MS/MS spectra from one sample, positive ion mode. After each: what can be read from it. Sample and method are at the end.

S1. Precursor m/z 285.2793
(285.277; 100) precursor, (103.075; 23) C5H11O2+, (117.090; 18) C6H13O2+, (135.115; 15) C10H15+, (283.150; 14), (111.117; 14) C8H15+, (187.168; 14) C11H23O2+ (loss of C7H14), (243.230; 13) C15H31O2+ (loss of C3H6), (167.140; 12), (184.167; 12), (173.151; 11) C10H21O2+, (229.214; 11) C14H29O2+ (loss of C4H8), (265.252; 10), (123.116; 10) C9H15+, (131.105; 8) C7H15O2+, (107.085; 8) C8H11+, (209.187; 8), (263.078; 8).
Result: Composition C18H37O2+; not identified further. (p = 0.92). RT = 3.0 min

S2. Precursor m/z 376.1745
(149.059; 100) C9H9O2+, (105.031; 25) C7H5O+, (150.062; 21), (343.253; 9), (331.212; 7), (205.117; 7), (239.108; 7) C16H15O2+, (275.192; 7), (173.092; 6), (170.086; 6), (187.080; 6), (193.086; 6) C11H13O3+, (213.167; 6), (344.684; 6), (106.041; 6), (120.078; 6), (201.153; 6), (254.267; 6).
Result: Composition C20H26NO6+; not identified further. (p = 0.96). RT = 5.4 min.
Possible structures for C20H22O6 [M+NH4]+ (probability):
Triethylene glycol dibenzoate, O=C(OCCOCCOCCOC(=O)c1ccccc1)c1ccccc1 14%
other 86%

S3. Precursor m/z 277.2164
(277.215; 100) precursor, (195.138; 29) C12H19O2+ (loss of C6H10), (149.131; 28) C11H17+, (135.115; 24) C10H15+, (257.248; 22), (121.100; 22) C9H13+, (165.124; 20), (131.086; 15) C10H11+, (163.110; 15) C11H15O+, (163.146; 13) C12H19+, (210.146; 13), (221.154; 13) C14H21O2+ (loss of C4H8), (259.205; 13) C18H27O+ (loss of H2O), (107.085; 13) C8H11+, (167.105; 13) C10H15O2+, (181.121; 12) C11H17O2+ (loss of C7H12), (275.115; 12), (93.071; 10) C7H9+.
Result: Composition C18H29O2+; not identified further. (p = 0.99). RT = 5.9 min

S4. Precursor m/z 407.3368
(133.084; 100), (407.332; 83) precursor, (239.148; 71) C10H23O6+, (177.111; 32), (257.244; 31) C16H33O2+, (169.196; 28) C12H25+, (213.218; 27) C14H29O+, (151.095; 24) C6H15O4+, (311.253; 21), (391.215; 21), (195.123; 20) C8H19O5+, (127.146; 19) C9H19+, (363.302; 17), (240.153; 16), (312.251; 15), (203.179; 14) C15H23+, (113.129; 14), (258.247; 12).
Result: Composition C22H47O6+; not identified further. May be an in-source fragment. (p = 1.00). RT = 6.7 min

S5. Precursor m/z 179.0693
(161.059; 100) C10H9O2+ (loss of H2O), (133.064; 14) C9H9O+ (loss of CH2O2), (118.041; 12), (162.061; 12), (103.052; 11) C8H7+ (loss of C2H4O3), (179.065; 10), (119.045; 5), (89.039; 5) C7H5+ (loss of C3H6O3), (164.040; 4), (94.040; 3), (91.052; 3), (134.064; 3), (137.095; 3), (102.045; 2), (106.072; 2), (123.061; 2), (92.022; 2), (129.041; 2).
Result: Composition C10H11O3+; not identified further. Likely class: Cinnamic acids and derivatives. May be an in-source fragment. (p = 1.00). RT = 7.2 min

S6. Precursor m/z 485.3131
(405.357; 100) C23H49O5+ (loss of SO3), (195.122; 32) C8H19O5+, (406.355; 22), (483.367; 11), (211.128; 11), (482.365; 9), (407.359; 8), (187.094; 7) C9H15O4+, (196.123; 5), (127.149; 5) C9H19+, (360.734; 5), (347.217; 4), (405.283; 4) C21H41O7+ (loss of C2H8OS), (141.111; 4), (177.113; 4) C8H17O4+, (349.239; 4), (317.309; 4), (126.064; 4).
Result: C23H49O8S+; most likely C23H48O8S as [M+H]+. No structure assigned. Likely class: Organic sulfuric acids and derivatives. (p = 0.92). RT = 7.9 min.
Possible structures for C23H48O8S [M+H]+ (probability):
CCCCCCCCCCCCCCCOCCOCCOCCOCCOS(=O)(=O)O 52%
other 48%

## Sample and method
Sample origin: Homo sapiens
Acquired on: maXis
Material: skin swab
Project: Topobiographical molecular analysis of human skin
